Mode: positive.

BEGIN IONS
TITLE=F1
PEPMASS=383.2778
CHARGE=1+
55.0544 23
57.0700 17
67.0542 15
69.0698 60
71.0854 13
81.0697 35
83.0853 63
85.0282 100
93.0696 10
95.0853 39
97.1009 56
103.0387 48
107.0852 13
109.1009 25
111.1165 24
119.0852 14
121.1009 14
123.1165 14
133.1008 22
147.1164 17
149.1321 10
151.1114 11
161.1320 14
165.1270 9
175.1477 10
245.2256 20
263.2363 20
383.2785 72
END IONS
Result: Composition C22H39O5+; not identified further. (p = 0.99). It comes off at 6.6 min.
Peak assignments: m/z 383.2785 C22H39O5+ precursor; m/z 263.2363 C18H31O+; m/z 245.2256 C18H29+; m/z 175.1477 C13H19+; m/z 165.1270 C11H17O+; m/z 161.1320 C12H17+; m/z 151.1114 C10H15O+; m/z 149.1321 C11H17+; m/z 147.1164 C11H15+; m/z 133.1008 C10H13+; m/z 123.1165 C9H15+; m/z 121.1009 C9H13+; m/z 119.0852 C9H11+; m/z 111.1165 C8H15+; m/z 109.1009 C8H13+; m/z 107.0852 C8H11+; m/z 103.0387 C4H7O3+; m/z 97.1009 C7H13+; m/z 95.0853 C7H11+; m/z 93.0696 C7H9+; m/z 85.0282 C4H5O2+; m/z 83.0853 C6H11+; m/z 81.0697 C6H9+; m/z 71.0854 C5H11+; m/z 69.0698 C5H9+; m/z 67.0542 C5H7+; m/z 57.0700 C4H9+; m/z 55.0544 C4H7+

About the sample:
Species: Alternaria
Mass spectrometer: Q Exactive
Extract: ethyl acetate
Method: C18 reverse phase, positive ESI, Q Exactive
Material: fungal culture extract
Time: 3 weeks
Data set: Chemical and Genetic Fungal Diversity
Tags: LCMS, ALTERNARIA
